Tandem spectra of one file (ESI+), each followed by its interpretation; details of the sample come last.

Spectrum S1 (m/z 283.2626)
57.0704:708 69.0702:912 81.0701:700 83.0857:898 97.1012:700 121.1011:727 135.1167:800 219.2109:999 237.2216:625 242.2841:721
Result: Tentative: FA 18:1 (C18H34O2, [M+H]+). The chain is known only by its carbons and double bonds. Class: fatty acid. Elutes at 305 s.
Peaks: 57.0704 C4H9+ | 69.0702 C5H9+ | 81.0701 C6H9+ | 83.0857 C6H11+ | 97.1012 C7H13+ | 121.1011 C9H13+ | 135.1167 C10H15+ | 219.2109 C16H27+ (C2H8O2 lost)

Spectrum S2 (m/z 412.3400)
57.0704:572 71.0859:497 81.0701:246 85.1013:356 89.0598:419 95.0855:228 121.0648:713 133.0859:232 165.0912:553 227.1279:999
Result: Ion C24H46NO4+, likely [M+NH4]+ of C24H42O4; structure open. Elutes at 306 s.
Peaks: 57.0704 C4H9+ | 71.0859 C5H11+ | 81.0701 C6H9+ | 85.1013 C6H13+ | 95.0855 C7H11+ | 121.0648 C8H9O+ | 165.0912 C10H13O2+ | 227.1279 C12H19O4+
Chance of each structure for C24H42O4 [M+NH4]+: 2-[2-(2-dodecoxyethoxy)ethoxy]ethoxybenzene, CCCCCCCCCCCCOCCOCCOCCOc1ccccc1 0.16 | not listed 0.84

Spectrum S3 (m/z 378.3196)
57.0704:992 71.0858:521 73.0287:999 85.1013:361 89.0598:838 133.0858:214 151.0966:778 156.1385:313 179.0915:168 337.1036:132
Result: Ion formula C20H44NO5+; adduct and structure open. Elutes at 310 s.
Peaks: 57.0704 C4H9+ | 71.0858 C5H11+ | 73.0287 C3H5O2+ | 85.1013 C6H13+ | 151.0966 C6H15O4+ | 156.1385 C9H18NO+ | 179.0915 C7H15O5+

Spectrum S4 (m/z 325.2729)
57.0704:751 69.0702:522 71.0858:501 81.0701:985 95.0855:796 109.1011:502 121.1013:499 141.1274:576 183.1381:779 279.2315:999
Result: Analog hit: 8-hydroxy-8-(3-octyloxiran-2-yl)octanoic acid | CCCCCCCCC1OC1C(O)CCCCCCC(=O)O | [M+H-H2O]+ | delta +28.0313 | +C2H4. Ion formula C20H37O3+. Suggests C2H4 more (chain two carbons longer, or two methyls). The formula is firmer than the structure. Elutes at 312 s.
Peaks: 57.0704 C4H9+ | 69.0702 C5H9+ | 71.0858 C5H11+ | 81.0701 C6H9+ | 95.0855 C7H11+ | 109.1011 C8H13+ | 121.1013 C9H13+ | 141.1274 C9H17O+ | 183.1381 C11H19O2+ | 279.2315 C18H31O2+ (C2H6O lost)

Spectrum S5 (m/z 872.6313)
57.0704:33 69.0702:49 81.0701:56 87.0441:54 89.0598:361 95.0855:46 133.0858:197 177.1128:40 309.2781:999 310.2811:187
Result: Ion C44H90NO15+, likely [M+NH4]+ of C44H86O15; structure open. Elutes at 314 s.
Peaks: 69.0702 C5H9+ | 81.0701 C6H9+ | 87.0441 C4H7O2+ | 89.0598 C4H9O2+ | 95.0855 C7H11+ | 133.0858 C6H13O3+ | 177.1128 C8H17O4+ | 309.2781 C20H37O2+
Chance of each structure for C44H86O15 [M+NH4]+: CCCCCCCCC=CCCCCCCCC(=O)OCCOCCOCCOCCOCCOCCOCCOCCOCCOCCOCCOCCOCCO (in silico) 0.20 | not listed 0.80

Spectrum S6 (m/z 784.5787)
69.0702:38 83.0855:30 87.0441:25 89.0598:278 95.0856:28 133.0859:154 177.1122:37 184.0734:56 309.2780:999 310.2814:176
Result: Ion C40H82NO13+, likely [M+NH4]+ of C40H78O13; structure open. Elutes at 315 s.
Peaks: 89.0598 C4H9O2+ | 133.0859 C6H13O3+ | 309.2780 C20H37O2+
Chance of each structure for C40H78O13 [M+NH4]+: CCCCCCCCC=CCCCCCCCC(=O)OCCOCCOCCOCCOCCOCCOCCOCCOCCOCCOCCO (in silico) 0.20 | not listed 0.80

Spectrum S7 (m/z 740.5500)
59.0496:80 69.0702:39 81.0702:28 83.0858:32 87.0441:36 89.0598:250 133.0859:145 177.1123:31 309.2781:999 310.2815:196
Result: Ion C38H78NO12+, likely [M+NH4]+ of C38H74O12; structure open. Likely class: Fatty Acyls. Elutes at 315 s.
Peaks: 59.0496 C3H7O+ | 89.0598 C4H9O2+ | 133.0859 C6H13O3+ | 309.2781 C20H37O2+
Chance of each structure for C38H74O12 [M+NH4]+: CCCCCCCCC=CCCCCCCCC(=O)OCCOCCOCCOCCOCCOCCOCCOCCOCCOCCO (in silico) 0.22 | not listed 0.78

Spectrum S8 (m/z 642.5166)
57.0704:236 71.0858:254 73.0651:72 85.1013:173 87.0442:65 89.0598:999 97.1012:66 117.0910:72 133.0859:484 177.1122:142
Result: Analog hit: Polidocanol | CCCCCCCCCCCCOCCOCCOCCOCCOCCOCCOCCOCCOCCO | [M+NH4]+ | delta +42.0470 | +C3H6. That gives C33H68O10 ([M+NH4]+). Reads as C3H6 more (longer chain). Elutes at 316 s.
Peaks: 57.0704 C4H9+ | 71.0858 C5H11+ | 73.0651 C4H9O+ | 85.1013 C6H13+ | 87.0442 C4H7O2+ | 89.0598 C4H9O2+ | 97.1012 C7H13+ | 117.0910 C6H13O2+ | 133.0859 C6H13O3+ | 177.1122 C8H17O4+

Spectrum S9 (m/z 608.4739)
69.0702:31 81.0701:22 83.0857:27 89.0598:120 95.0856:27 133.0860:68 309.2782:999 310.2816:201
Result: Ion C32H66NO9+, likely [M+NH4]+ of C32H62O9; structure open. Likely class: Fatty Acyls. Elutes at 319 s.
Peaks: 309.2782 C20H37O2+
Chance of each structure for C32H62O9 [M+NH4]+: CCCCCCCCC=CCCCCCCCC(=O)OCCOCCOCCOCCOCCOCCOCCO (in silico) 0.17 | not listed 0.83

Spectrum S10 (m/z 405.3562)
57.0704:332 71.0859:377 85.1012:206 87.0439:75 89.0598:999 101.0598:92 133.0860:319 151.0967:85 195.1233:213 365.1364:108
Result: Ion C23H49O5+, likely [M+H]+ of C23H48O5; structure open. Likely class: Organooxygen compounds. Elutes at 321 s.
Peaks: 57.0704 C4H9+ | 71.0859 C5H11+ | 85.1012 C6H13+ | 87.0439 C4H7O2+ | 101.0598 C5H9O2+ | 151.0967 C6H15O4+ | 195.1233 C8H19O5+
Chance of each structure for C23H48O5 [M+H]+: 2-[2-[2-(2-pentadecoxyethoxy)ethoxy]ethoxy]ethanol, CCCCCCCCCCCCCCCOCCOCCOCCOCCO 0.30 | CC(C)CCCC(C)CCCC(C)CCOCCOCCOCCOCCO 0.04 | not listed 0.66

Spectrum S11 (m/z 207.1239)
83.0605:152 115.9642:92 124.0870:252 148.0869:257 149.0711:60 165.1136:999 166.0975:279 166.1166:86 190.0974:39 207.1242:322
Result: Ion C10H15N4O+, likely [M+H]+ of C10H14N4O; structure open. Elutes at 324 s.
Peaks: 83.0605 C4H7N2+ | 124.0870 C6H10N3+ (C4H5NO lost) | 148.0869 C8H10N3+ (C2H5NO lost) | 149.0711 C8H9N2O+ (C2H6N2 lost) | 165.1136 C8H13N4+ (C2H2O lost) | 166.0975 C8H12N3O+ (C2H3N lost) | 207.1242 precursor

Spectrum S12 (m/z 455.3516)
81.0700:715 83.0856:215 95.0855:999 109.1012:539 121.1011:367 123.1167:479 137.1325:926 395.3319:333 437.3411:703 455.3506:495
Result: Ion C30H47O3+, likely [M+H]+ of C30H46O3; structure open. Elutes at 326 s.
Peaks: 81.0700 C6H9+ | 83.0856 C6H11+ | 95.0855 C7H11+ | 109.1012 C8H13+ | 121.1011 C9H13+ | 123.1167 C9H15+ | 137.1325 C10H17+ | 395.3319 C28H43O+ (C2H4O2 lost) | 437.3411 C30H45O2+ (H2O lost) | 455.3506 precursor

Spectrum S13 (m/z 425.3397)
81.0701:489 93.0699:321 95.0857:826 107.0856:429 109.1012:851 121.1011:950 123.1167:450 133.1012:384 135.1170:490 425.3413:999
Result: Ion formula C29H45O2+; adduct and structure open. Likely class: Prenol lipids. Elutes at 326 s.
Peaks: 81.0701 C6H9+ | 93.0699 C7H9+ | 95.0857 C7H11+ | 107.0856 C8H11+ | 109.1012 C8H13+ | 121.1011 C9H13+ | 123.1167 C9H15+ | 133.1012 C10H13+ | 135.1170 C10H15+ | 425.3413 precursor

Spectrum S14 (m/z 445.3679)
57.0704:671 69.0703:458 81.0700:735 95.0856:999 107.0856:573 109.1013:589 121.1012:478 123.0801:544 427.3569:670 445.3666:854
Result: Ion formula C29H49O3+; adduct and structure open. Elutes at 327 s.
Peaks: 57.0704 C4H9+ | 69.0703 C5H9+ | 81.0700 C6H9+ | 95.0856 C7H11+ | 107.0856 C8H11+ | 109.1013 C8H13+ | 121.1012 C9H13+ | 123.0801 C8H11O+ | 427.3569 C29H47O2+ (H2O lost) | 445.3666 precursor

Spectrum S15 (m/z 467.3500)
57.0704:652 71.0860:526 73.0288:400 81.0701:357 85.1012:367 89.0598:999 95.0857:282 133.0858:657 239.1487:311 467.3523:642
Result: Ion formula C29H48NaO3+; adduct and structure open. This ion alone may not settle the call. Elutes at 327 s.
Peaks: 57.0704 C4H9+ | 71.0860 C5H11+ | 73.0288 C3H5O2+ | 81.0701 C6H9+ | 85.1012 C6H13+ | 95.0857 C7H11+ | 467.3523 precursor

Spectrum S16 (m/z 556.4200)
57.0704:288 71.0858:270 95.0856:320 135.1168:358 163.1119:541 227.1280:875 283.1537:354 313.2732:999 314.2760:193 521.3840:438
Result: Ion C31H58NO7+, likely [M+NH4]+ of C31H54O7; structure open. Likely class: Glycerolipids. Elutes at 331 s.
Peaks: 57.0704 C4H9+ | 71.0858 C5H11+ | 95.0856 C7H11+ | 135.1168 C10H15+ | 163.1119 C11H15O+ | 227.1280 C12H19O4+ | 283.1537 C15H23O5+ | 313.2732 C19H37O3+ | 521.3840 C31H53O6+ (H2O + NH3 lost)

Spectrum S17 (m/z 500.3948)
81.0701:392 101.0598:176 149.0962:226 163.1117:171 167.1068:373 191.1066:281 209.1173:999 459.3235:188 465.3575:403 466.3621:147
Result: Ion C28H54NO6+, likely [M+NH4]+ of C28H50O6; structure open. Elutes at 331 s.
Peaks: 81.0701 C6H9+ | 101.0598 C5H9O2+ | 149.0962 C10H13O+ | 163.1117 C11H15O+ | 167.1068 C10H15O2+ | 191.1066 C12H15O2+ | 209.1173 C12H17O3+ | 465.3575 C28H49O5+ (H2O + NH3 lost)

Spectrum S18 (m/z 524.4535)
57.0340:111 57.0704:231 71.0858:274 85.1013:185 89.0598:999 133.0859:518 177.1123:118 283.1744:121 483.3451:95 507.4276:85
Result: Ion C28H62NO7+, likely [M+NH4]+ of C28H58O7; structure open. Likely class: Organooxygen compounds. Elutes at 331 s.
Peaks: 57.0340 C3H5O+ | 57.0704 C4H9+ | 71.0858 C5H11+ | 85.1013 C6H13+ | 283.1744 C12H27O7+ | 507.4276 C28H59O7+ (NH3 lost)
Chance of each structure for C28H58O7 [M+NH4]+: CCCCCCCCCCCCCCCCOCCOCCOCCOCCOCCOCCO 0.49 | not listed 0.51

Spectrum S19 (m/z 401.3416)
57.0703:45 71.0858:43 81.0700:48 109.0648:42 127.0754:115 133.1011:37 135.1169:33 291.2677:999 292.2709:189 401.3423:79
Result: Best ion formula, uncertain: C27H45O2+. Elutes at 334 s.
Peaks: 57.0703 C4H9+ | 71.0858 C5H11+ | 81.0700 C6H9+ | 109.0648 C7H9O+ | 127.0754 C7H11O2+ | 291.2677 C20H35O+ | 401.3423 precursor

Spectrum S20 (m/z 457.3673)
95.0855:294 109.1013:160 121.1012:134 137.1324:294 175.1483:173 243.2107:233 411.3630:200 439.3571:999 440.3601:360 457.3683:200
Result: Ion C30H49O3+, likely [M+H]+ of C30H48O3; structure open. Elutes at 335 s.
Peaks: 95.0855 C7H11+ | 109.1013 C8H13+ | 121.1012 C9H13+ | 137.1324 C10H17+ | 175.1483 C13H19+ | 243.2107 C18H27+ | 411.3630 C29H47O+ (CH2O2 lost) | 439.3571 C30H47O2+ (H2O lost) | 457.3683 precursor

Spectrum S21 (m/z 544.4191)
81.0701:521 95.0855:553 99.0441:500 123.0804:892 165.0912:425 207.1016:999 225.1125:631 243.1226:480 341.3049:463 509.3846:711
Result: Ion C30H58NO7+, likely [M+NH4]+ of C30H54O7; structure open. Elutes at 336 s.
Peaks: 81.0701 C6H9+ | 95.0855 C7H11+ | 99.0441 C5H7O2+ | 123.0804 C8H11O+ | 165.0912 C10H13O2+ | 207.1016 C12H15O3+ | 225.1125 C12H17O4+ | 243.1226 C12H19O5+ | 341.3049 C21H41O3+ | 509.3846 C30H53O6+ (H2O + NH3 lost)

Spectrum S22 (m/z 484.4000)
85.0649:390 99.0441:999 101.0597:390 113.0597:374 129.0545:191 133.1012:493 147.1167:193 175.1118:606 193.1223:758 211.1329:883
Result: Ion C28H54NO5+, likely [M+NH4]+ of C28H50O5; structure open. Elutes at 339 s.
Peaks: 85.0649 C5H9O+ | 99.0441 C5H7O2+ | 101.0597 C5H9O2+ | 113.0597 C6H9O2+ | 129.0545 C6H9O3+ | 133.1012 C10H13+ | 147.1167 C11H15+ | 175.1118 C12H15O+ | 193.1223 C12H17O2+ | 211.1329 C12H19O3+

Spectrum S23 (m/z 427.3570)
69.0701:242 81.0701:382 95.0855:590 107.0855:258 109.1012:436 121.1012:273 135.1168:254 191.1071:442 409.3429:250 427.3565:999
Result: Ion formula C29H47O2+; adduct and structure open. Likely class: Steroids and steroid derivatives. Elutes at 342 s.
Peaks: 69.0701 C5H9+ | 81.0701 C6H9+ | 95.0855 C7H11+ | 107.0855 C8H11+ | 109.1012 C8H13+ | 121.1012 C9H13+ | 135.1168 C10H15+ | 191.1071 C12H15O2+ | 427.3565 precursor
Chance of each structure for C29H46O2 [M+H]+: CCC(CCC(C)C1CCC2(C)C1CCC1C2CC(=O)C2=CC(=O)CCC21C)C(C)C 0.07 | CCC(CCC(C)C1CCC2C3=CC(=O)C4CC(=O)CCC4(C)C3CCC21C)C(C)C (in silico) 0.06 | not listed 0.87

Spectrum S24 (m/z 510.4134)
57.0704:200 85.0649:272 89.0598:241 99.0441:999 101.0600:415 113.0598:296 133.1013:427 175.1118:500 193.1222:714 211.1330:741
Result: Ion C30H56NO5+, likely [M+NH4]+ of C30H52O5; structure open. Elutes at 342 s.
Peaks: 57.0704 C4H9+ | 85.0649 C5H9O+ | 99.0441 C5H7O2+ | 101.0600 C5H9O2+ | 113.0598 C6H9O2+ | 133.1013 C10H13+ | 175.1118 C12H15O+ | 193.1222 C12H17O2+ | 211.1330 C12H19O3+

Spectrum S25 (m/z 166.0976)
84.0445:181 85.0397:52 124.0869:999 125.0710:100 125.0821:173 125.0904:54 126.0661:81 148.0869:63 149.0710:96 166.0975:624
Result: Ion formula C8H12N3O+; adduct and structure open. Elutes at 344 s.
Peaks: 84.0445 C4H6NO+ (C4H6N2 lost) | 85.0397 C3H5N2O+ (C5H7N lost) | 124.0869 C6H10N3+ (C2H2O lost) | 125.0710 C6H9N2O+ (C2H3N lost) | 126.0661 C5H8N3O+ (C3H4 lost) | 148.0869 C8H10N3+ (H2O lost) | 149.0710 C8H9N2O+ (NH3 lost) | 166.0975 precursor

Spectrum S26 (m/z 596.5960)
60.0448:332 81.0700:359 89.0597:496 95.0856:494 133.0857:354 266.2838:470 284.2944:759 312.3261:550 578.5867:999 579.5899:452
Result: Ion C38H78NO3+, likely [M+H]+ of C38H77NO3; structure open. Likely class: Sphingolipids. Elutes at 347 s.
Peaks: 60.0448 C2H6NO+ | 81.0700 C6H9+ | 95.0856 C7H11+ | 266.2838 C18H36N+ | 284.2944 C18H38NO+ | 312.3261 C20H42NO+ | 578.5867 C38H76NO2+ (H2O lost)

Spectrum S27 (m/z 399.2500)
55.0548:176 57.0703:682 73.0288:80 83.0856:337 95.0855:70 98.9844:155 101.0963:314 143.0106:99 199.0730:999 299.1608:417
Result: C18H39O7P, seen as [M+H]+; assigned to Tri(butoxyethyl)phosphate, CCCCOCCOP(=O)(OCCOCCCC)OCCOCCCC. Likely class: Organic phosphoric acids and derivatives. Elutes at 347 s.
Peaks: 55.0548 C4H7+ | 57.0703 C4H9+ (piece *CCCC) | 73.0288 C3H5O2+ | 83.0856 C6H11+ | 95.0855 C7H11+ | 98.9844 H4O4P+ | 101.0963 C6H13O+ (piece *CCOCCCC) | 143.0106 C2H8O5P+ | 199.0730 C6H16O5P+ | 299.1608 C12H28O6P+ (piece *OP(=O)(OCCOCCCC)OCCOCCCC)
Chance of each structure for C18H39O7P [M+H]+: Tri(butoxyethyl)phosphate, CCCCOCCOP(=O)(OCCOCCCC)OCCOCCCC 0.96 | not listed 0.04

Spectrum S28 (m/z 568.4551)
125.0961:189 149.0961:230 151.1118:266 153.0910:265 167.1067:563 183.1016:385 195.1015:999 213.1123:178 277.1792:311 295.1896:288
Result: Ion C33H62NO6+, likely [M+NH4]+ of C33H58O6; structure open. Elutes at 350 s.
Peaks: 125.0961 C8H13O+ | 149.0961 C10H13O+ | 151.1118 C10H15O+ | 153.0910 C9H13O2+ | 167.1067 C10H15O2+ | 183.1016 C10H15O3+ | 195.1015 C11H15O3+ | 213.1123 C11H17O4+ | 277.1792 C17H25O3+ | 295.1896 C17H27O4+

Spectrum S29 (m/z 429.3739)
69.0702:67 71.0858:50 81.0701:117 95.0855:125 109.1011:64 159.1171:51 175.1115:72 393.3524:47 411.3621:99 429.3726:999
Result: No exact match. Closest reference: cholestan-6-oxo-3,5-diol (LMST01010126), CC(C)CCCC(C)C1CCC2C3CC(=O)C4(O)CC(O)CCC4(C)C3CCC12C ([M+H-H2O]+ 401.3414), shifted by +28.0313 (+C2H4). Ion formula C29H49O2+. The formula is firmer than the structure. Elutes at 352 s.
Peaks: 69.0702 C5H9+ | 71.0858 C5H11+ | 81.0701 C6H9+ | 95.0855 C7H11+ | 109.1011 C8H13+ | 159.1171 C12H15+ | 175.1115 C12H15O+ | 393.3524 C29H45+ (2 H2O lost) | 411.3621 C29H47O+ (H2O lost) | 429.3726 precursor

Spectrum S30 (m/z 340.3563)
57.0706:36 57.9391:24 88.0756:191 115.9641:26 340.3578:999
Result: Ion formula C22H46NO+; adduct and structure open. Elutes at 352 s.
Peaks: 57.0706 C4H9+ | 88.0756 C4H10NO+ | 340.3578 precursor
Chance of each structure for C22H45NO [M+H]+: Docosanamide, CCCCCCCCCCCCCCCCCCCCCC(N)=O 0.28 | 4-octadecylmorpholine, CCCCCCCCCCCCCCCCCCN1CCOCC1 0.09 | 4-(16-methylheptadecyl)morpholine, CC(C)CCCCCCCCCCCCCCCN1CCOCC1 0.05 | 2-methyl-N-octadecylpropanamide, CCCCCCCCCCCCCCCCCCNC(=O)C(C)C 0.05 | not listed 0.53

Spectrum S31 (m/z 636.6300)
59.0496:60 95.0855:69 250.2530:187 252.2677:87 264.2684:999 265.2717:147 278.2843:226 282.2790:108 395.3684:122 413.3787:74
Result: Head-group and chain ions give ceramide: Cer 18:1;O2/23:0, C41H81NO3, [M+H]+. Elutes at 361 s.
Peaks: 59.0496 C3H7O+ | 95.0855 C7H11+ | 250.2530 C17H32N+ | 252.2677 C17H34N+ | 264.2684 C18H34N+ | 278.2843 C19H36N+ | 282.2790 C18H36NO+

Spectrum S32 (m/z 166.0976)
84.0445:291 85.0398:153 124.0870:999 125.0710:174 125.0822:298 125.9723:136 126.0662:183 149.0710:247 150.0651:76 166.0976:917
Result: Ion formula C8H12N3O+; adduct and structure open. Elutes at 365 s.
Peaks: 84.0445 C4H6NO+ (C4H6N2 lost) | 85.0398 C3H5N2O+ (C5H7N lost) | 124.0870 C6H10N3+ (C2H2O lost) | 125.0710 C6H9N2O+ (C2H3N lost) | 126.0662 C5H8N3O+ (C3H4 lost) | 149.0710 C8H9N2O+ (NH3 lost) | 166.0976 precursor

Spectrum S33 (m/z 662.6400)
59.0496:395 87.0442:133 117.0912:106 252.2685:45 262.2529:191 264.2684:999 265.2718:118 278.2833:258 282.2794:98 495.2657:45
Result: [M+H]+ of Cer 43:2;O2, C43H83NO3. Elutes at 368 s.
Peaks: 59.0496 C3H7O+ | 87.0442 C4H7O2+ | 117.0912 C6H13O2+ | 252.2685 C17H34N+ | 262.2529 C18H32N+ | 264.2684 C18H34N+ | 278.2833 C19H36N+ | 282.2794 C18H36NO+

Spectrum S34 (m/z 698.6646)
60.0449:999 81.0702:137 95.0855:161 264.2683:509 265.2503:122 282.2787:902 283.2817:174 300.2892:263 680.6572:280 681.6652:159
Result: Ion formula C43H88NO5+; adduct and structure open. Likely class: Sphingolipids. Elutes at 368 s.
Peaks: 60.0449 C2H6NO+ | 81.0702 C6H9+ | 95.0855 C7H11+ | 264.2683 C18H34N+ | 282.2787 C18H36NO+ | 300.2892 C18H38NO2+ | 680.6572 C43H86NO4+ (H2O lost)

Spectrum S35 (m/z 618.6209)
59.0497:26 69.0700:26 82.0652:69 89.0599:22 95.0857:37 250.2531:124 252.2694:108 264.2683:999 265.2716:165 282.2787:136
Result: Head-group and chain ions give ceramide: Cer 18:1;O2/23:0, C41H81NO3, [M+H-H2O]+. Double-bond positions are not determined. Elutes at 375 s.
Peaks: 82.0652 C5H8N+ | 250.2531 C17H32N+ | 252.2694 C17H34N+ | 264.2683 C18H34N+ | 282.2787 C18H36NO+

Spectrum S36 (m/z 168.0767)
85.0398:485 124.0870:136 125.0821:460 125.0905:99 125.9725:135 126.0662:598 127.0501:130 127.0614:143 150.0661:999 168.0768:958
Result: Ion C7H10N3O2+, likely [M+H]+ of C7H9N3O2; structure open. Elutes at 376 s.
Peaks: 85.0398 C3H5N2O+ (C4H5NO lost) | 124.0870 C6H10N3+ (CO2 lost) | 126.0662 C5H8N3O+ (C2H2O lost) | 127.0501 C5H7N2O2+ (C2H3N lost) | 150.0661 C7H8N3O+ (H2O lost) | 168.0768 precursor
Chance of each structure for C7H9N3O2 [M+H]+: N-(6-methoxypyrimidin-4-yl)acetamide, COc1cc(NC(C)=O)ncn1 0.06 | CC(=O)c1c(N)nc(C)[nH]c1=O (in silico) 0.04 | N-(2-methyl-6-oxo-1H-pyrimidin-4-yl)acetamide, CC(=O)Nc1cc(=O)[nH]c(C)n1 (in silico) 0.03 | not listed 0.87

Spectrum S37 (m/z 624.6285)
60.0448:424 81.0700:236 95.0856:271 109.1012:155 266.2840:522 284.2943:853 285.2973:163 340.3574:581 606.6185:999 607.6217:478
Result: C40H81NO3, [M+H]+: Cer 40:0;O2 or an isomer (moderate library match). (ceramide). Elutes at 376 s.
Peaks: 95.0856 C7H11+ | 109.1012 C8H13+ | 266.2840 C18H36N+ | 284.2943 C18H38NO+ | 340.3574 C22H46NO+ | 606.6185 C40H80NO2+ (H2O lost)

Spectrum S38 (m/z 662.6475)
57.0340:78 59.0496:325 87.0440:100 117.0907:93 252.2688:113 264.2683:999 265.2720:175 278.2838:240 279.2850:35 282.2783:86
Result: Lipid: Cer 18:1;O2/25:1 (C43H83NO3, [M+H]+). Elutes at 379 s.
Peaks: 57.0340 C3H5O+ | 59.0496 C3H7O+ | 87.0440 C4H7O2+ | 117.0907 C6H13O2+ | 252.2688 C17H34N+ | 264.2683 C18H34N+ | 278.2838 C19H36N+ | 282.2783 C18H36NO+

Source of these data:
Organism: Homo sapiens
Mass spectrometer: Q Exactive
Study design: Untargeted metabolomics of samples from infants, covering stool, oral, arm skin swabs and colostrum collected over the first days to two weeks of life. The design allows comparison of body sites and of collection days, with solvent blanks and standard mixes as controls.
Extract: ethanol-water (9:1)
Method: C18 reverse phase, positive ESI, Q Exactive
Material: oral cavity swab
Time: day 6
Keywords: SEED, untargeted metabolomics, fecal
